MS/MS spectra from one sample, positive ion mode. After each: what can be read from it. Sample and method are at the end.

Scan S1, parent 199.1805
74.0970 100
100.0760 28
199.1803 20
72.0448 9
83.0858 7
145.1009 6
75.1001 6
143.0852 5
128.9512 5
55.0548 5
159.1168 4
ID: Ion C11H23N2O+, likely [M+H]+ of C11H22N2O; structure open. Elutes at 9.2 min.
Possible structures for C11H22N2O [M+H]+ (probability): 3-cyclohexyl-1,1-diethylurea, CCN(CC)C(=O)NC1CCCCC1: 0.20 | other: 0.80
Annotated peaks: m/z 55.0548 C4H7+ | m/z 72.0448 C3H6NO+ | m/z 74.0970 C4H12N+ | m/z 83.0858 C6H11+ | m/z 100.0760 C5H10NO+ (C6H13N lost) | m/z 199.1803 C11H23N2O+ (precursor)

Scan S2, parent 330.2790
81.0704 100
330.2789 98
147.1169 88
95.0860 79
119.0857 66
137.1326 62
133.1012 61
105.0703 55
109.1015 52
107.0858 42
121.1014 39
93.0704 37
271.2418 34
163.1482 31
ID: Ion formula C22H36NO+; adduct and structure open. Elutes at 9.0 min.
Annotated peaks: m/z 81.0704 C6H9+ | m/z 93.0704 C7H9+ | m/z 95.0860 C7H11+ | m/z 105.0703 C8H9+ | m/z 107.0858 C8H11+ | m/z 109.1015 C8H13+ | m/z 119.0857 C9H11+ | m/z 121.1014 C9H13+ | m/z 133.1012 C10H13+ | m/z 137.1326 C10H17+ | m/z 147.1169 C11H15+ | m/z 163.1482 C12H19+ | m/z 271.2418 C20H31+ (C2H5NO lost) | m/z 330.2789 C22H36NO+ (precursor)

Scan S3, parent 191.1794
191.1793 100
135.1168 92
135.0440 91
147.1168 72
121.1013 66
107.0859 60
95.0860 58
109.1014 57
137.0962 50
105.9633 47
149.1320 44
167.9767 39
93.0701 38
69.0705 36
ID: Ion formula C14H23+; adduct and structure open. Elutes at 9.2 min.
Annotated peaks: m/z 69.0705 C5H9+ | m/z 93.0701 C7H9+ (C7H14 lost) | m/z 95.0860 C7H11+ (C7H12 lost) | m/z 107.0859 C8H11+ (C6H12 lost) | m/z 109.1014 C8H13+ (C6H10 lost) | m/z 121.1013 C9H13+ (C5H10 lost) | m/z 135.1168 C10H15+ (C4H8 lost) | m/z 147.1168 C11H15+ (C3H8 lost) | m/z 149.1320 C11H17+ (C3H6 lost) | m/z 191.1793 C14H23+ (precursor)

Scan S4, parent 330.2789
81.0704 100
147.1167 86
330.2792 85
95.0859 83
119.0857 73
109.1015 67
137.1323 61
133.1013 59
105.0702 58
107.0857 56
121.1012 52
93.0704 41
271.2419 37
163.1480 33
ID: Ion formula C22H36NO+; adduct and structure open. Likely class: Prenol lipids. Elutes at 9.1 min.
Annotated peaks: m/z 81.0704 C6H9+ | m/z 93.0704 C7H9+ | m/z 95.0859 C7H11+ | m/z 105.0702 C8H9+ | m/z 107.0857 C8H11+ | m/z 109.1015 C8H13+ | m/z 119.0857 C9H11+ | m/z 121.1012 C9H13+ | m/z 133.1013 C10H13+ | m/z 137.1323 C10H17+ | m/z 147.1167 C11H15+ | m/z 163.1480 C12H19+ | m/z 271.2419 C20H31+ (C2H5NO lost) | m/z 330.2792 C22H36NO+ (precursor)

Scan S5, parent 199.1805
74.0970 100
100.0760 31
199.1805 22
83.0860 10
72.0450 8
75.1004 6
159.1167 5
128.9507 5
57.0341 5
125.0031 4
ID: Ion C11H23N2O+, likely [M+H]+ of C11H22N2O; structure open. Elutes at 9.0 min.
Possible structures for C11H22N2O [M+H]+ (probability): 3-cyclohexyl-1,1-diethylurea, CCN(CC)C(=O)NC1CCCCC1: 0.45 | other: 0.55
Annotated peaks: m/z 57.0341 C3H5O+ | m/z 72.0450 C3H6NO+ | m/z 74.0970 C4H12N+ | m/z 83.0860 C6H11+ | m/z 100.0760 C5H10NO+ (C6H13N lost) | m/z 199.1805 C11H23N2O+ (precursor)

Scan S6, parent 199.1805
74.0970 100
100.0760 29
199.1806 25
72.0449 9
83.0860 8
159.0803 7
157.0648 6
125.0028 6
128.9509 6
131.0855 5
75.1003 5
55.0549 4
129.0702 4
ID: Ion C11H23N2O+, likely [M+H]+ of C11H22N2O; structure open. Elutes at 8.9 min.
Possible structures for C11H22N2O [M+H]+ (probability): 3-cyclohexyl-1,1-diethylurea, CCN(CC)C(=O)NC1CCCCC1: 0.45 | other: 0.55
Annotated peaks: m/z 55.0549 C4H7+ | m/z 72.0449 C3H6NO+ | m/z 74.0970 C4H12N+ | m/z 83.0860 C6H11+ | m/z 100.0760 C5H10NO+ (C6H13N lost) | m/z 199.1806 C11H23N2O+ (precursor)

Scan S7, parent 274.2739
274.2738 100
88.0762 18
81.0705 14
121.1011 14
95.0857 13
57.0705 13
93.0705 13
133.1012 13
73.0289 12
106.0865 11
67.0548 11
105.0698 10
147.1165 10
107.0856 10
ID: Ion formula C16H36NO2+; adduct and structure open. Elutes at 9.1 min.
Annotated peaks: m/z 57.0705 C4H9+ | m/z 67.0548 C5H7+ | m/z 73.0289 C3H5O2+ | m/z 81.0705 C6H9+ | m/z 93.0705 C7H9+ | m/z 95.0857 C7H11+ | m/z 107.0856 C8H11+ | m/z 121.1011 C9H13+ | m/z 274.2738 C16H36NO2+ (precursor)

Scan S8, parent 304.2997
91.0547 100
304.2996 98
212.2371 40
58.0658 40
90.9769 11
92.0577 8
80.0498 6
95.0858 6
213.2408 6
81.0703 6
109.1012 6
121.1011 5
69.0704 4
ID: Benzododecinium, CCCCCCCCCCCC[N+](C)(C)Cc1ccccc1 or a close isomer (C21H38N, [M]+). Likely class: Benzene and substituted derivatives. Elutes at 9.0 min.
Possible structures for C21H38N [M]+ (probability): Benzododecinium, CCCCCCCCCCCC[N+](C)(C)Cc1ccccc1: 0.91 | other: 0.09
Annotated peaks: m/z 58.0658 C3H8N+ | m/z 69.0704 C5H9+ | m/z 80.0498 C5H6N+ | m/z 81.0703 C6H9+ | m/z 91.0547 C7H7+ | m/z 95.0858 C7H11+ | m/z 109.1012 C8H13+ | m/z 121.1011 C9H13+ | m/z 212.2371 C14H30N+ (C7H8 lost) | m/z 304.2996 C21H38N+ (precursor)

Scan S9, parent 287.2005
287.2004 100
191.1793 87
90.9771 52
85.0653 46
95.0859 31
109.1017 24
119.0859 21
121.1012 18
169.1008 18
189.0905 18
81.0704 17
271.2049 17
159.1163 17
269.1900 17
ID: Ion formula C19H27O2+; adduct and structure open. Elutes at 8.9 min.
Annotated peaks: m/z 81.0704 C6H9+ | m/z 85.0653 C5H9O+ | m/z 95.0859 C7H11+ | m/z 109.1017 C8H13+ | m/z 119.0859 C9H11+ | m/z 121.1012 C9H13+ | m/z 159.1163 C12H15+ | m/z 169.1008 C13H13+ | m/z 189.0905 C12H13O2+ (C7H14 lost) | m/z 191.1793 C14H23+ (C5H4O2 lost) | m/z 269.1900 C19H25O+ (H2O lost) | m/z 287.2004 C19H27O2+ (precursor)

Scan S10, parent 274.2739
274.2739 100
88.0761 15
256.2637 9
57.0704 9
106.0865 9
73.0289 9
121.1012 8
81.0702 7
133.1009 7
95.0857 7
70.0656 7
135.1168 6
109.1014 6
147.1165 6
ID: Best ion formula, uncertain: C16H36NO2+. Elutes at 9.0 min.
Possible structures (probability): Palmitic acid, CCCCCCCCCCCCCCCC(=O)O as [M+NH4]+: 0.26 | Methyl pentadecanoate, CCCCCCCCCCCCCCC(=O)OC as [M+NH4]+: 0.06 | Lauryldiethanolamine, CCCCCCCCCCCCN(CCO)CCO as [M+H]+: 0.04 | other: 0.64
Annotated peaks: m/z 57.0704 C4H9+ | m/z 70.0656 C4H8N+ | m/z 73.0289 C3H5O2+ | m/z 81.0702 C6H9+ | m/z 88.0761 C4H10NO+ | m/z 95.0857 C7H11+ | m/z 106.0865 C4H12NO2+ | m/z 109.1014 C8H13+ | m/z 121.1012 C9H13+ | m/z 135.1168 C10H15+ | m/z 256.2637 C16H34NO+ (H2O lost) | m/z 274.2739 C16H36NO2+ (precursor)

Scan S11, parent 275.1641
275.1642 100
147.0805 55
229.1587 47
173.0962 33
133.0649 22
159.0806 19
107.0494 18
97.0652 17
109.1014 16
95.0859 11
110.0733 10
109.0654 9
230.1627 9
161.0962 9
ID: Ion C17H23O3+, likely [M+H]+ of C17H22O3; structure open. Elutes at 9.0 min.
Possible structures for C17H22O3 [M+H]+ (probability): Podocarpic acid, CC1(C(=O)O)CCCC2(C)c3cc(O)ccc3CCC12: 0.30 | CC1(C(=O)O)CCCC2(C)C3C=CC(=O)C=C3CCC12 (in silico): 0.03 | other: 0.67
Annotated peaks: m/z 95.0859 C7H11+ | m/z 97.0652 C6H9O+ | m/z 107.0494 C7H7O+ | m/z 109.0654 C7H9O+ | m/z 109.1014 C8H13+ | m/z 133.0649 C9H9O+ | m/z 147.0805 C10H11O+ | m/z 159.0806 C11H11O+ | m/z 161.0962 C11H13O+ | m/z 173.0962 C12H13O+ | m/z 229.1587 C16H21O+ (CH2O2 lost) | m/z 275.1642 C17H23O3+ (precursor)

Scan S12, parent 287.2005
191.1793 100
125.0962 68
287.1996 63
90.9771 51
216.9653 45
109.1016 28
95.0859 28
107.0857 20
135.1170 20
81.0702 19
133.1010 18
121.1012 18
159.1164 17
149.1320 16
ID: Ion formula C19H27O2+; adduct and structure open. Elutes at 9.0 min.
Annotated peaks: m/z 81.0702 C6H9+ | m/z 95.0859 C7H11+ | m/z 107.0857 C8H11+ | m/z 109.1016 C8H13+ | m/z 121.1012 C9H13+ | m/z 125.0962 C8H13O+ | m/z 133.1010 C10H13+ | m/z 135.1170 C10H15+ | m/z 149.1320 C11H17+ | m/z 159.1164 C12H15+ | m/z 191.1793 C14H23+ (C5H4O2 lost) | m/z 287.1996 C19H27O2+ (precursor)

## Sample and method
Source given for the study: environmental samples
Acquired on: Q Exactive HF
Preparation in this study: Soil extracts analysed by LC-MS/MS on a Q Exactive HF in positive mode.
Setting: forest
Material: forest soil
Method: positive mode LC-MS/MS, Q Exactive HF
Project: Tuebingen Forest Soil Meta-Metabolome
